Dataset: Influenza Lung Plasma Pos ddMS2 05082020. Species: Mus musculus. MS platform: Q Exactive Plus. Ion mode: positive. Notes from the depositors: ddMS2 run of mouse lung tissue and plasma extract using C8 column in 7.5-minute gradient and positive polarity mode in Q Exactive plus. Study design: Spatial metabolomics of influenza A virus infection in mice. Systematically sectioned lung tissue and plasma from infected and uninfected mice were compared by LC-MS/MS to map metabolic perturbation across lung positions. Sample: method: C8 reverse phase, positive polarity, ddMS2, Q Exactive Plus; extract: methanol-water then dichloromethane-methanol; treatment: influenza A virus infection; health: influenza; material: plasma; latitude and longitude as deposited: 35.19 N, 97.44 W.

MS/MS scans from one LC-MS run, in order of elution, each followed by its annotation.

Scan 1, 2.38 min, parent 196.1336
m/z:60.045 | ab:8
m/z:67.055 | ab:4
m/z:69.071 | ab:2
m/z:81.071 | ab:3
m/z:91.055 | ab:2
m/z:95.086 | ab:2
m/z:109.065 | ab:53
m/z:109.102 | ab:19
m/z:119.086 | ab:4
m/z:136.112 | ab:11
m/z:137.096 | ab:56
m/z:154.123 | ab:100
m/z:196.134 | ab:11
The ion is C11H18NO2+.
Peaks:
  60.045 C2H6NO+ (loss of C9H12O)
  109.065 C7H9O+ (loss of C4H9NO)
  109.102 C8H13+ (loss of C3H5NO2)
  136.112 C9H14N+ (loss of C2H4O2)
  137.096 C9H13O+ (loss of C2H5NO)
  154.123 C9H16NO+ (loss of C2H2O)
  196.134 C11H18NO2+ precursor

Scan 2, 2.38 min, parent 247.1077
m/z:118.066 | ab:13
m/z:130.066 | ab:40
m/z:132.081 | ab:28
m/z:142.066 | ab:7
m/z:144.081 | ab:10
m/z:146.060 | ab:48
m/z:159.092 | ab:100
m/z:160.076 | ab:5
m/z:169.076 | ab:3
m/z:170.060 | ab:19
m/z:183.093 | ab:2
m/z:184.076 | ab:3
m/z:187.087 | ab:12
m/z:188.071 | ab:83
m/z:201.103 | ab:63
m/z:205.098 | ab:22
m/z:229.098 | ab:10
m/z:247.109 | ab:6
Putatively N-Acetyltryptophan (C13H14N2O3, [M+H]+): c1[nH]c2ccccc2c1CC(N=C(C)O)C(=O)O.
Peaks:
  118.066 C8H8N+ (*c1c[nH]c2ccccc12)
  130.066 C9H8N+ indolylmethyl (quinolinium)
  132.081 C9H10N+ (*Cc1c[nH]c2ccccc12)
  142.066 C10H8N+ (loss of C3H7NO3)
  144.081 C10H10N+ (loss of C3H5NO3)
  146.060 C9H8NO+ (loss of C4H7NO2)
  159.092 C10H11N2+ tryptophan immonium
  160.076 C10H10NO+ (loss of C3H5NO2)
  169.076 C11H9N2+ (loss of C2H6O3)
  170.060 C11H8NO+ (loss of C2H7NO2)
  183.093 C12H11N2+ (loss of CH2O2 + H2O)
  184.076 C12H10NO+ (loss of CH5NO2)
  187.087 C11H11N2O+ (loss of C2H4O2)
  188.071 C11H10NO2+ (*C(Cc1c[nH]c2ccccc12)C(=O)O)
  201.103 C12H13N2O+ (loss of CH2O2)
  205.098 C11H13N2O2+ (loss of C2H2O)
  229.098 C13H13N2O2+ (loss of H2O)
  247.109 C13H15N2O3+ precursor

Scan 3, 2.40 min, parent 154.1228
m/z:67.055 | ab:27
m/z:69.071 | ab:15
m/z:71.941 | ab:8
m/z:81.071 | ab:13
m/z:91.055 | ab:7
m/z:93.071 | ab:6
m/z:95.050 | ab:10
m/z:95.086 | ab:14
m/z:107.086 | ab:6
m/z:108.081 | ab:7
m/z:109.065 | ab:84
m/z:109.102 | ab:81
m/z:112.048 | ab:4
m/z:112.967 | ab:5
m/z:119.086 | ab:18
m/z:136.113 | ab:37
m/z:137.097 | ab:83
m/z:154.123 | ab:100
The ion is C9H16NO+. Possibly an in-source product of 1.
Peaks:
  67.055 C5H7+ (loss of C4H9NO)
  69.071 C5H9+ (loss of C4H7NO)
  81.071 C6H9+ (loss of C3H7NO)
  91.055 C7H7+ (loss of C2H9NO)
  93.071 C7H9+ (loss of C2H7NO)
  95.050 C6H7O+ (loss of C3H9N)
  95.086 C7H11+ (loss of C2H5NO)
  107.086 C8H11+ (loss of CH5NO)
  108.081 C7H10N+ (loss of C2H6O)
  109.065 C7H9O+ (loss of C2H7N)
  109.102 C8H13+ (loss of CH3NO)
  119.086 C9H11+ (loss of H2O + NH3)
  136.113 C9H14N+ (loss of H2O)
  137.097 C9H13O+ (loss of NH3)
  154.123 C9H16NO+ precursor

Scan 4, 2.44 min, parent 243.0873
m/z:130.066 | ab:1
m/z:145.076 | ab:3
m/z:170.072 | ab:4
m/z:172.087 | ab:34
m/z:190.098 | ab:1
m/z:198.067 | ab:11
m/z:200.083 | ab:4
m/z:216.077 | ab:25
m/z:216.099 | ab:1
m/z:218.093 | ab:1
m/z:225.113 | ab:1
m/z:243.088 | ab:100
[M+H]+, C12H10N4O2, n1c(O)nc2nc3cc(C)c(C)cc3nc2c1O, lumichrome [level 2]. Class: Organoheterocyclic compounds > Pteridines and derivatives.
Peaks:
  130.066 C9H8N+ (loss of C3H3N3O2)
  145.076 C9H9N2+ (loss of C3H2N2O2)
  170.072 C10H8N3+ (loss of C2H3NO2)
  172.087 C10H10N3+ (loss of C2HNO2)
  198.067 C11H8N3O+ (loss of CH3NO)
  200.083 C11H10N3O+ (loss of HNCO)
  216.077 C11H10N3O2+ (loss of HCN)
  243.088 C12H11N4O2+ precursor

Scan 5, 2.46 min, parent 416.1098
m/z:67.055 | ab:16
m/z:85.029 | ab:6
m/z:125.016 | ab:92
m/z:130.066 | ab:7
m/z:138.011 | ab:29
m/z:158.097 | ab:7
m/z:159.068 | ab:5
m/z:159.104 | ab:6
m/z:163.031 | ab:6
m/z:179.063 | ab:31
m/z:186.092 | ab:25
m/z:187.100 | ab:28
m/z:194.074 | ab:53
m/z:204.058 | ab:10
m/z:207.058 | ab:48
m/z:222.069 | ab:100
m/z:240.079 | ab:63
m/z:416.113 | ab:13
Likely formula C18H22ClNO8 ([M+H]+, ion C18H23ClNO8+). Class: Organooxygen compounds.
Peaks:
  67.055 C5H7+
  85.029 C4H5O2+
  125.016 C7H6Cl+
  130.066 C9H8N+
  138.011 C7H5ClN+
  158.097 C11H12N+
  163.031 C10H8Cl+
  179.063 C11H12Cl+
  186.092 C12H12NO+
  187.100 C12H13NO+•
  194.074 C11H13ClN+
  204.058 C12H11ClN+
  207.058 C12H12ClO+
  222.069 C12H13ClNO+ (loss of C6H10O7)
  240.079 C12H15ClNO2+ (loss of C6H8O6)
  416.113 C18H23ClNO8+ precursor
Possible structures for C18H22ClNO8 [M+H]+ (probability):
  O=C(O)C1OC(ONC2(c3ccccc3Cl)CCCCC2=O)C(O)C(O)C1O (in silico) (22%)
  none of these (78%)

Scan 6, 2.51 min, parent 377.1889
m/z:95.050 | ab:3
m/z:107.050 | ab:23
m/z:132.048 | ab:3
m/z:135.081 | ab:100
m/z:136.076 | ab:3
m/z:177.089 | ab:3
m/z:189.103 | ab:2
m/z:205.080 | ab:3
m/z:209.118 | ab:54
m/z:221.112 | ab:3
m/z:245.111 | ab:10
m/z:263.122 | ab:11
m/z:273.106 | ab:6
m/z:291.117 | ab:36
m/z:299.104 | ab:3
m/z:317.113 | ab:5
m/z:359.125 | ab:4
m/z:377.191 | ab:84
No annotation.

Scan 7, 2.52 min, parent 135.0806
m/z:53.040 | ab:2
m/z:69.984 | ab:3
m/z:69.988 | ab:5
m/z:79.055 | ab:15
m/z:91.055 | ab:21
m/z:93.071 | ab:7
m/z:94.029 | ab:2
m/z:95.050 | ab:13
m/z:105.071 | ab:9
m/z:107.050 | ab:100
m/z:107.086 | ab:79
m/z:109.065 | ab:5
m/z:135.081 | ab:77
The ion is C9H11O+.
Peaks:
  79.055 C6H7+ (loss of C3H4O)
  91.055 C7H7+ (loss of C2H4O)
  93.071 C7H9+ (loss of C2H2O)
  95.050 C6H7O+ (loss of C3H4)
  105.071 C8H9+ (loss of CH2O)
  107.050 C7H7O+ (loss of C2H4)
  107.086 C8H11+ (loss of CO)
  109.065 C7H9O+ (loss of C2H2)
  135.081 C9H11O+ precursor

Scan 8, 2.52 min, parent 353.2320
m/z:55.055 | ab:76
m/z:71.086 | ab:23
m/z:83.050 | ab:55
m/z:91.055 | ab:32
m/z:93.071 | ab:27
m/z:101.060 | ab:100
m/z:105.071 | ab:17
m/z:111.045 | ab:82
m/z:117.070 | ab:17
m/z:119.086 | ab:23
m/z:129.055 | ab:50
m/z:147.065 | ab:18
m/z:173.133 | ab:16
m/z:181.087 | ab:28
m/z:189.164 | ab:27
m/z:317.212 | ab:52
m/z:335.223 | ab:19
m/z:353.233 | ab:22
The ion is C20H33O5+.
Peaks:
  55.055 C4H7+
  71.086 C5H11+
  83.050 C5H7O+
  91.055 C7H7+
  93.071 C7H9+
  101.060 C5H9O2+
  105.071 C8H9+
  111.045 C6H7O2+
  117.070 C9H9+
  119.086 C9H11+
  129.055 C6H9O3+
  147.065 C6H11O4+
  173.133 C13H17+ (loss of C7H16O5)
  181.087 C10H13O3+ (loss of C10H20O2)
  189.164 C14H21+ (loss of C6H12O5)
  317.212 C20H29O3+ (loss of 2 H2O)
  335.223 C20H31O4+ (loss of H2O)
  353.233 C20H33O5+ precursor

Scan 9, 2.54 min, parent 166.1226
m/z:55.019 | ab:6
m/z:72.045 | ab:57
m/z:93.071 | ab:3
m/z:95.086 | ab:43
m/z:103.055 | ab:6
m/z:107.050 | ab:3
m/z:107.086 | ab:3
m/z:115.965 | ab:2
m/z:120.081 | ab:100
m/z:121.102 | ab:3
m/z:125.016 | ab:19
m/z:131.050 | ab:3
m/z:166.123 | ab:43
The ion is C10H16NO+.
Peaks:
  55.019 C3H3O+ (loss of C7H13N)
  72.045 C3H6NO+ (loss of C7H10)
  95.086 C7H11+ (loss of C3H5NO)
  103.055 C8H7+ (loss of C2H9NO)
  120.081 C8H10N+ (loss of C2H6O)
  166.123 C10H16NO+ precursor

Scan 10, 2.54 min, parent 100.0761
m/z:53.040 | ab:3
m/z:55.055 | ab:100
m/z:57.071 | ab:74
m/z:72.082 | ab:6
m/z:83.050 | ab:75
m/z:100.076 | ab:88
The ion is C5H10NO+.
Peaks:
  55.055 C4H7+ (loss of CH3NO)
  57.071 C4H9+ (loss of HNCO)
  72.082 C4H10N+ (loss of CO)
  83.050 C5H7O+ (loss of NH3)
  100.076 C5H10NO+ precursor

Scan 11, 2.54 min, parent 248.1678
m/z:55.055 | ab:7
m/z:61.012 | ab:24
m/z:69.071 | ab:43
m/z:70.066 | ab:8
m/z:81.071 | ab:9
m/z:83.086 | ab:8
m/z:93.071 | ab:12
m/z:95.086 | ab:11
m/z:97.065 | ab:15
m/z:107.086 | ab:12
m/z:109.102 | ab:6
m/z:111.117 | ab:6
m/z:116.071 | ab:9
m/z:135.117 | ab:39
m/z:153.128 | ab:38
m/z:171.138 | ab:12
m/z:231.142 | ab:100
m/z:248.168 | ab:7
The ion is C12H26NO2S+.
Peaks:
  55.055 C4H7+ (loss of C8H19NO2S)
  61.012 C2H5S+ (loss of C10H21NO2)
  69.071 C5H9+ (loss of C7H17NO2S)
  70.066 C4H8N+ (loss of C8H18O2S)
  81.071 C6H9+ (loss of C6H17NO2S)
  83.086 C6H11+ (loss of C6H15NO2S)
  93.071 C7H9+ (loss of C5H17NO2S)
  95.086 C7H11+ (loss of C5H15NO2S)
  97.065 C6H9O+ (loss of C6H17NOS)
  107.086 C8H11+ (loss of C4H15NO2S)
  109.102 C8H13+ (loss of C4H13NO2S)
  111.117 C8H15+ (loss of C4H11NO2S)
  116.071 C5H10NO2+ (loss of C7H16S)
  135.117 C10H15+ (loss of C2H11NO2S)
  153.128 C10H17O+ (loss of C2H9NOS)
  171.138 C10H19O2+ (loss of C2H7NS)
  231.142 C12H23O2S+ (loss of NH3)
  248.168 C12H26NO2S+ precursor

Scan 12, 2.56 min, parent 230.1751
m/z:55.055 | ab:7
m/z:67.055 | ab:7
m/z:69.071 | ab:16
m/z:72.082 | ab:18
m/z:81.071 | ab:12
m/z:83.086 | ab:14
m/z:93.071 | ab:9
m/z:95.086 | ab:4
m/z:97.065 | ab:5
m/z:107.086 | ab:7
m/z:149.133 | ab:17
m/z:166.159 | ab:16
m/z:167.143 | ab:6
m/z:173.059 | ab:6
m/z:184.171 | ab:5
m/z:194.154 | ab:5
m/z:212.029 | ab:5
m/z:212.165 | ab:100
Likely formula C12H23NO3 ([M+H]+, ion C12H24NO3+).
Peaks:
  55.055 C4H7+ (loss of C8H17NO3)
  67.055 C5H7+ (loss of C7H17NO3)
  69.071 C5H9+ (loss of C7H15NO3)
  72.082 C4H10N+ (loss of C8H14O3)
  81.071 C6H9+ (loss of C6H15NO3)
  83.086 C6H11+ (loss of C6H13NO3)
  93.071 C7H9+ (loss of C5H15NO3)
  95.086 C7H11+ (loss of C5H13NO3)
  97.065 C6H9O+ (loss of C6H15NO2)
  107.086 C8H11+ (loss of C4H13NO3)
  149.133 C11H17+ (loss of CH7NO3)
  166.159 C11H20N+ (loss of CH2O2 + H2O)
  167.143 C11H19O+ (loss of CH5NO2)
  184.171 C11H22NO+ (loss of CH2O2)
  194.154 C12H20NO+ (loss of 2 H2O)
  212.165 C12H22NO2+ (loss of H2O)

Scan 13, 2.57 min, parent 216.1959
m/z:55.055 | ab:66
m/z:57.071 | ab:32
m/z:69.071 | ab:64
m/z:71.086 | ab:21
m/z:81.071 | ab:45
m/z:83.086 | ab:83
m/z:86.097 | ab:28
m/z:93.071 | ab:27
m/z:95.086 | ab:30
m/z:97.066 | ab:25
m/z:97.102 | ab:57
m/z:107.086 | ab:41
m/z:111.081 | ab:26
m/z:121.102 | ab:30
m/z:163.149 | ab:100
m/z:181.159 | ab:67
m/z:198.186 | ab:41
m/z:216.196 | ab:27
The ion is C12H26NO2+. Class: Fatty Acyls.
Peaks:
  55.055 C4H7+ (loss of C8H19NO2)
  57.071 C4H9+ (loss of C8H17NO2)
  69.071 C5H9+ (loss of C7H17NO2)
  71.086 C5H11+ (loss of C7H15NO2)
  81.071 C6H9+ (loss of C6H17NO2)
  83.086 C6H11+ (loss of C6H15NO2)
  86.097 C5H12N+ (loss of C7H14O2)
  93.071 C7H9+ (loss of C5H17NO2)
  95.086 C7H11+ (loss of C5H15NO2)
  97.066 C6H9O+ (loss of C6H17NO)
  97.102 C7H13+ (loss of C5H13NO2)
  107.086 C8H11+ (loss of C4H15NO2)
  111.081 C7H11O+ (loss of C5H15NO)
  121.102 C9H13+ (loss of C3H13NO2)
  163.149 C12H19+ (loss of 2 H2O + NH3)
  181.159 C12H21O+ (loss of H2O + NH3)
  198.186 C12H24NO+ (loss of H2O)
  216.196 C12H26NO2+ precursor

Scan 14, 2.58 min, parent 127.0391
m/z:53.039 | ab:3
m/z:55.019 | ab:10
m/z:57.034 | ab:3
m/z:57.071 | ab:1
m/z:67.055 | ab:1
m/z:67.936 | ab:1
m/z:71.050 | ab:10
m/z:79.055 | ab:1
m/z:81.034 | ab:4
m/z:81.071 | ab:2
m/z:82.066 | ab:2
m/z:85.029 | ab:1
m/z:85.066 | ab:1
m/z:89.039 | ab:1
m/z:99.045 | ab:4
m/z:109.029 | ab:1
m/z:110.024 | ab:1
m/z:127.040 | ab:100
The ion is C6H7O3+.
Peaks:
  53.039 C4H5+ (loss of C2H2O3)
  55.019 C3H3O+ (loss of C3H4O2)
  57.034 C3H5O+ (loss of C3H2O2)
  71.050 C4H7O+ (loss of C2O2)
  81.034 C5H5O+ (loss of CH2O2)
  85.029 C4H5O2+ (loss of C2H2O)
  99.045 C5H7O2+ (loss of CO)
  109.029 C6H5O2+ (loss of H2O)
  127.040 C6H7O3+ precursor

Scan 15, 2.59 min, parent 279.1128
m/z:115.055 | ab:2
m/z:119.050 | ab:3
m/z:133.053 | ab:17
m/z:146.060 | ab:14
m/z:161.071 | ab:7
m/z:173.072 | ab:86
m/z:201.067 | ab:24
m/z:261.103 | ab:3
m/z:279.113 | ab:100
Likely formula C17H14N2O2 ([M+H]+, ion C17H15N2O2+).
Peaks:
  133.053 C8H7NO+•
  146.060 C9H8NO+ (loss of C8H7NO)
  161.071 C9H9N2O+ (loss of C8H6O)
  173.072 C10H9N2O+ (loss of C7H6O)
  201.067 C11H9N2O2+ (loss of C6H6)
  279.113 C17H15N2O2+ precursor
Possible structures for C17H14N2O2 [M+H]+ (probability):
  3-benzyl-5-(4-hydroxyphenyl)-1H-pyrazin-2-one, O=c1[nH]cc(-c2ccc(O)cc2)nc1Cc1ccccc1 (15%)
  none of these (85%)

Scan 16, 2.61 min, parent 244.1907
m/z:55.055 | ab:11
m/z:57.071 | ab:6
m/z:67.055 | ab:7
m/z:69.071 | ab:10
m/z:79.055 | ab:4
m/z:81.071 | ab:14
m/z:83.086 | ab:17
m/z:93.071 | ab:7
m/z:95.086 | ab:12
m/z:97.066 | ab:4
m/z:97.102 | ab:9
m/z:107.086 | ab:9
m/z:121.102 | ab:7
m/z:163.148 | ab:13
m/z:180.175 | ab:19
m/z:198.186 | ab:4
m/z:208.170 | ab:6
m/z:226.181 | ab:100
Likely formula C13H25NO3 ([M+H]+, ion C13H26NO3+). Class: Fatty Acyls.
Peaks:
  55.055 C4H7+ (loss of C9H19NO3)
  57.071 C4H9+ (loss of C9H17NO3)
  67.055 C5H7+ (loss of C8H19NO3)
  69.071 C5H9+ (loss of C8H17NO3)
  79.055 C6H7+ (loss of C7H19NO3)
  81.071 C6H9+ (loss of C7H17NO3)
  83.086 C6H11+ (loss of C7H15NO3)
  93.071 C7H9+ (loss of C6H17NO3)
  95.086 C7H11+ (loss of C6H15NO3)
  97.066 C6H9O+ (loss of C7H17NO2)
  97.102 C7H13+ (loss of C6H13NO3)
  107.086 C8H11+ (loss of C5H15NO3)
  121.102 C9H13+ (loss of C4H13NO3)
  163.148 C12H19+ (loss of CH7NO3)
  180.175 C12H22N+ (loss of CH2O2 + H2O)
  198.186 C12H24NO+ (loss of CH2O2)
  208.170 C13H22NO+ (loss of 2 H2O)
  226.181 C13H24NO2+ (loss of H2O)
Possible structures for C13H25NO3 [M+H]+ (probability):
  13-amino-13-oxotridecanoic acid, NC(=O)CCCCCCCCCCCC(=O)O (in silico) (21%)
  none of these (79%)

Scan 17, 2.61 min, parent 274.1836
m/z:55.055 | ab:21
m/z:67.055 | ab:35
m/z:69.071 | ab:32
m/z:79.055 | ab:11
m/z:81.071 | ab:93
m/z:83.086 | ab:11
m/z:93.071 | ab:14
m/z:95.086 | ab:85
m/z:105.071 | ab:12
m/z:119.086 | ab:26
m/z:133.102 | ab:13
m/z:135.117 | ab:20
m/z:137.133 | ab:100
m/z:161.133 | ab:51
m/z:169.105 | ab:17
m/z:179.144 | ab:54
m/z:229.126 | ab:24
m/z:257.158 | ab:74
The ion is C14H28NO2S+.
Peaks:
  55.055 C4H7+
  67.055 C5H7+
  69.071 C5H9+
  79.055 C6H7+ (loss of C8H21NO2S)
  81.071 C6H9+ (loss of C8H19NO2S)
  83.086 C6H11+ (loss of C8H17NO2S)
  93.071 C7H9+ (loss of C7H19NO2S)
  95.086 C7H11+ (loss of C7H17NO2S)
  105.071 C8H9+ (loss of C6H19NO2S)
  119.086 C9H11+ (loss of C5H17NO2S)
  133.102 C10H13+ (loss of C4H15NO2S)
  135.117 C10H15+ (loss of C4H13NO2S)
  137.133 C10H17+ (loss of C4H11NO2S)
  161.133 C12H17+ (loss of C2H11NO2S)
  169.105 C10H17S+ (loss of C4H11NO2)
  179.144 C12H19O+ (loss of C2H9NOS)
  229.126 C12H21O2S+ (loss of C2H7N)
  257.158 C14H25O2S+ (loss of NH3)

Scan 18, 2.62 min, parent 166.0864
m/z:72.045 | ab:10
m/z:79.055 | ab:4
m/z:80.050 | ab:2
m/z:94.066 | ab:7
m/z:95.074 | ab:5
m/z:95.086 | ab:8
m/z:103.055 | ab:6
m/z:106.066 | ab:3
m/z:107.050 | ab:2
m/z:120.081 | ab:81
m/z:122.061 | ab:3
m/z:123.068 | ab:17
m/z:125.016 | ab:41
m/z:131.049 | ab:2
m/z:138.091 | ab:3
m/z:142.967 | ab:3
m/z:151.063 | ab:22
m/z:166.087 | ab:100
Likely formula C9H11NO2 ([M+H]+, ion C9H12NO2+).
Peaks:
  72.045 C3H6NO+ (loss of C6H6O)
  79.055 C6H7+ (loss of C3H5NO2)
  94.066 C6H8N+ (loss of C3H4O2)
  95.086 C7H11+ (loss of C2HNO2)
  103.055 C8H7+ (loss of CH5NO2)
  120.081 C8H10N+ (loss of CH2O2)
  122.061 C7H8NO+ (loss of C2H4O)
  123.068 C7H9NO+•
  151.063 C8H9NO2+•
  166.087 C9H12NO2+ precursor

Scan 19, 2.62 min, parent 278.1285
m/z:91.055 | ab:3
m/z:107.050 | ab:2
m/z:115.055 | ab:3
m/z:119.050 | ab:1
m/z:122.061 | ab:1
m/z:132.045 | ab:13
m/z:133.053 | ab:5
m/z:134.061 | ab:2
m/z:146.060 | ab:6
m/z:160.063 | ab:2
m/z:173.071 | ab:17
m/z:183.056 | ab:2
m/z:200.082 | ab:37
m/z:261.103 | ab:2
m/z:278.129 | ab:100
Level 3: C17H15N3O | [M+H]+ | Coelenteramine or isomer | Nc1ncc(-c2ccc(O)cc2)nc1Cc1ccccc1.
Peaks:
  132.045 C8H6NO+ (loss of C9H10N2)
  146.060 C9H8NO+ (loss of C8H8N2)
  173.071 C10H9N2O+ (loss of C7H7N)
  200.082 C11H10N3O+ (loss of C6H6)
  261.103 C17H13N2O+ (loss of NH3)
  278.129 C17H16N3O+ precursor

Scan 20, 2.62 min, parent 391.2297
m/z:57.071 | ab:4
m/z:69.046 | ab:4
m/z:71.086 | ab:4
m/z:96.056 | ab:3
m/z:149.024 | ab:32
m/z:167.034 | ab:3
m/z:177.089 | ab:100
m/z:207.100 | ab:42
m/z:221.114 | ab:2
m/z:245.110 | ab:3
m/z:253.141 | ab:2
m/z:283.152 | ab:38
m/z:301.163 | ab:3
Hexa(methoxymethyl)melamine, C15H30N6O6, [M+H]+, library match (level 2). SMILES COCN(COC)c1nc(N(COC)COC)nc(N(COC)COC)n1.
Peaks:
  69.046 C3H5N2+
  96.056 C4H6N3+
  253.141 C9H21N2O6+ (loss of C6H10N4)
  301.163 C11H21N6O4+ (loss of C4H10O2)

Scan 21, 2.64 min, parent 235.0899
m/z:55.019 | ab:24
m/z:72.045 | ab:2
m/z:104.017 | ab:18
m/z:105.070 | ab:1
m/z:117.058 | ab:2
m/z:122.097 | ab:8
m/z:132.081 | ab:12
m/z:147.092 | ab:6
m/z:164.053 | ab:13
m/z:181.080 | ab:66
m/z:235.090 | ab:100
Likely formula C12H14N2OS ([M+H]+, ion C12H15N2OS+).
Peaks:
  55.019 C3H3O+ (loss of C9H12N2S)
  104.017 C3H6NOS+ (loss of C9H9N)
  122.097 C8H12N+ (loss of C4H3NOS)
  132.081 C9H10N+ (loss of C3H5NOS)
  147.092 C9H11N2+ (loss of C3H4OS)
  164.053 C9H10NS+ (loss of C3H5NO)
  181.080 C9H13N2S+ (loss of C3H2O)
  235.090 C12H15N2OS+ precursor
Possible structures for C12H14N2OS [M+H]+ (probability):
  2-(2,6-dimethylphenyl)imino-1,3-thiazinan-4-one, Cc1cccc(C)c1N=C1NC(=O)CCS1 (49%)
  2-(2,4-dimethylphenyl)imino-1,3-thiazinan-4-one, Cc1ccc(N=C2NC(=O)CCS2)c(C)c1 (13%)
  none of these (38%)

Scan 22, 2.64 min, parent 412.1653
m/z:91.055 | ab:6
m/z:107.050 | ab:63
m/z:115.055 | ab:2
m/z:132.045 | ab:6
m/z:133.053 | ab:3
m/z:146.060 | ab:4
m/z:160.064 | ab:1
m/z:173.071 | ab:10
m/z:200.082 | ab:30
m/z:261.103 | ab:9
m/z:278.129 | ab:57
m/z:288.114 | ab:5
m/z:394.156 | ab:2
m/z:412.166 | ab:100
C25H21N3O3, seen as [M+H]+. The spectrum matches Coelenteramide, O=C(Cc1ccc(O)cc1)Nc1ncc(-c2ccc(O)cc2)nc1Cc1ccccc1 (MSI level 2).
Peaks:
  91.055 C7H7+ benzyl/tropylium
  107.050 C7H7O+ hydroxybenzyl
  200.082 C11H10N3O+
  288.114 C18H14N3O+ (loss of C7H8O2)
  412.166 C25H22N3O3+ precursor

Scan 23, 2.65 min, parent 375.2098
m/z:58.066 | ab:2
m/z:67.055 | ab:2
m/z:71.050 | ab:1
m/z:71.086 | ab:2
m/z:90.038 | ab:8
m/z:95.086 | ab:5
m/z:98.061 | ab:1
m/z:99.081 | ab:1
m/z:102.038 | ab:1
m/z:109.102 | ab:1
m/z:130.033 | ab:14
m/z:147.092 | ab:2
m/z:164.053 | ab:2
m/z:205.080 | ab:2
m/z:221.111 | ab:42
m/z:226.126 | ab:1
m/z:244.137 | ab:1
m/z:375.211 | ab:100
Best formula C21H30N2O2S as [M+H]+; not identified further.
Peaks:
  58.066 C3H8N+
  67.055 C5H7+
  71.086 C5H11+
  90.038 C3H8NS+
  95.086 C7H11+
  130.033 C5H8NOS+
  147.092 C9H11N2+
  164.053 C9H10NS+
  205.080 C11H13N2S+ (loss of C10H18O2)
  221.111 C12H17N2S+ (loss of C9H14O2)
  375.211 C21H31N2O2S+ precursor

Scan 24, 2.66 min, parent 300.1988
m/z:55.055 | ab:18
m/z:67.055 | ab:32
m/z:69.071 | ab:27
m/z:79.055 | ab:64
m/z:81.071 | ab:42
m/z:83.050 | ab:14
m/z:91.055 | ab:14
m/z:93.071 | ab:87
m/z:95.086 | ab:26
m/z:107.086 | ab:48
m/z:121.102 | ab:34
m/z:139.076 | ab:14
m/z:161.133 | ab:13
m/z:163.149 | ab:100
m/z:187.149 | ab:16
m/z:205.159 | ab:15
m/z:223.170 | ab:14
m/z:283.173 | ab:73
The ion is C16H30NO2S+.
Peaks:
  55.055 C4H7+
  67.055 C5H7+
  69.071 C5H9+
  79.055 C6H7+
  81.071 C6H9+
  83.050 C5H7O+
  91.055 C7H7+
  93.071 C7H9+
  95.086 C7H11+
  107.086 C8H11+ (loss of C8H19NO2S)
  121.102 C9H13+ (loss of C7H17NO2S)
  139.076 C8H11O2+ (loss of C8H19NS)
  161.133 C12H17+ (loss of C4H13NO2S)
  163.149 C12H19+ (loss of C4H11NO2S)
  187.149 C14H19+ (loss of C2H11NO2S)
  205.159 C14H21O+ (loss of C2H9NOS)
  223.170 C14H23O2+ (loss of C2H7NS)
  283.173 C16H27O2S+ (loss of NH3)

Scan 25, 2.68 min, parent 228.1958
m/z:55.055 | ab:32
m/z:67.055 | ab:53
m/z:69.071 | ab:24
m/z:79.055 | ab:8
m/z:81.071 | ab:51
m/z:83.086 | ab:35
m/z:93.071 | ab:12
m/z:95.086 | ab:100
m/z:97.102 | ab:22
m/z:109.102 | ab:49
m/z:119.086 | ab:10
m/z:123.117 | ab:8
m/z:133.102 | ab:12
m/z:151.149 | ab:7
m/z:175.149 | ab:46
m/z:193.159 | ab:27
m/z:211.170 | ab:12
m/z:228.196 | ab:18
The ion is C13H26NO2+.
Peaks:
  55.055 C4H7+ (loss of C9H19NO2)
  67.055 C5H7+ (loss of C8H19NO2)
  69.071 C5H9+ (loss of C8H17NO2)
  79.055 C6H7+ (loss of C7H19NO2)
  81.071 C6H9+ (loss of C7H17NO2)
  83.086 C6H11+ (loss of C7H15NO2)
  93.071 C7H9+ (loss of C6H17NO2)
  95.086 C7H11+ (loss of C6H15NO2)
  97.102 C7H13+ (loss of C6H13NO2)
  109.102 C8H13+ (loss of C5H13NO2)
  119.086 C9H11+ (loss of C4H15NO2)
  123.117 C9H15+ (loss of C4H11NO2)
  133.102 C10H13+ (loss of C3H13NO2)
  151.149 C11H19+ (loss of C2H7NO2)
  175.149 C13H19+ (loss of 2 H2O + NH3)
  193.159 C13H21O+ (loss of H2O + NH3)
  211.170 C13H23O2+ (loss of NH3)
  228.196 C13H26NO2+ precursor

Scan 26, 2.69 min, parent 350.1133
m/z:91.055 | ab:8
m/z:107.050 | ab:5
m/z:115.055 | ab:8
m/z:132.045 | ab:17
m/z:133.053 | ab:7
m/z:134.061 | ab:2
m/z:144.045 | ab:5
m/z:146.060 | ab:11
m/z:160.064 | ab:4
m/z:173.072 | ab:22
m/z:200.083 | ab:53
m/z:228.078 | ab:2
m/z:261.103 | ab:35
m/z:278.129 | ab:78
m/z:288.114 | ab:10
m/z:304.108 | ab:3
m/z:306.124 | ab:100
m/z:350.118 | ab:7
The ion is C19H16N3O4+.
Peaks:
  91.055 C7H7+
  107.050 C7H7O+
  115.055 C9H7+
  132.045 C8H6NO+
  144.045 C9H6NO+
  146.060 C9H8NO+
  173.072 C10H9N2O+ (loss of C9H7NO3)
  200.083 C11H10N3O+ (loss of C8H6O3)
  261.103 C17H13N2O+ (loss of C2H3NO3)
  278.129 C17H16N3O+ (loss of C2O3)
  288.114 C18H14N3O+ (loss of CH2O3)
  306.124 C18H16N3O2+ (loss of CO2)
  350.118 C19H16N3O4+ precursor

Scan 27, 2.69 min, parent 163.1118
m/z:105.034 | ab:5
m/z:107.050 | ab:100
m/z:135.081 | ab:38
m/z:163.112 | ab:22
The ion is C11H15O+.
Peaks:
  105.034 C7H5O+ (loss of C4H10)
  107.050 C7H7O+ (loss of C4H8)
  135.081 C9H11O+ (loss of C2H4)
  163.112 C11H15O+ precursor
Possible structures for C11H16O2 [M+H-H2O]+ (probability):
  1-(4-ethoxyphenyl)propan-1-ol, CCOc1ccc(C(O)CC)cc1 (18%)
  none of these (82%)

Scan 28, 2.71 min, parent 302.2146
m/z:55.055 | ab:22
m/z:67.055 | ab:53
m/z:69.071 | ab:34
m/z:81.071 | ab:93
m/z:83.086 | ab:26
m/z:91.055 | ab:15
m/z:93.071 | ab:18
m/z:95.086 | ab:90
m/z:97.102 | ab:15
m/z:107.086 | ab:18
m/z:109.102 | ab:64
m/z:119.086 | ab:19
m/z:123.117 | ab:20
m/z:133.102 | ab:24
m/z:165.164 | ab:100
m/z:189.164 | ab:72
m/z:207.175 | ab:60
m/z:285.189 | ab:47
Tentative composition C16H32NO2S+.
Peaks:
  55.055 C4H7+
  67.055 C5H7+
  69.071 C5H9+
  81.071 C6H9+
  83.086 C6H11+
  91.055 C7H7+
  93.071 C7H9+
  95.086 C7H11+
  97.102 C7H13+
  107.086 C8H11+ (loss of C8H21NO2S)
  109.102 C8H13+ (loss of C8H19NO2S)
  119.086 C9H11+ (loss of C7H21NO2S)
  123.117 C9H15+ (loss of C7H17NO2S)
  133.102 C10H13+ (loss of C6H19NO2S)
  165.164 C12H21+ (loss of C4H11NO2S)
  189.164 C14H21+ (loss of C2H11NO2S)
  207.175 C14H23O+ (loss of C2H9NOS)
  285.189 C16H29O2S+ (loss of NH3)

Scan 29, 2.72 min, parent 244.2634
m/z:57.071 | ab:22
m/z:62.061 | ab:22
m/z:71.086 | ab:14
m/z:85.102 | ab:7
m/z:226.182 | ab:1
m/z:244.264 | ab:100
Likely formula C15H33NO ([M+H]+, ion C15H34NO+).
Peaks:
  57.071 C4H9+ (loss of C11H25NO)
  62.061 C2H8NO+ (loss of C13H26)
  71.086 C5H11+ (loss of C10H23NO)
  85.102 C6H13+ (loss of C9H21NO)
  244.264 C15H34NO+ precursor
Possible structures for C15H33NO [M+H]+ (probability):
  2-(tridecan-2-ylamino)ethanol, CCCCCCCCCCCC(C)NCCO (16%)
  none of these (84%)
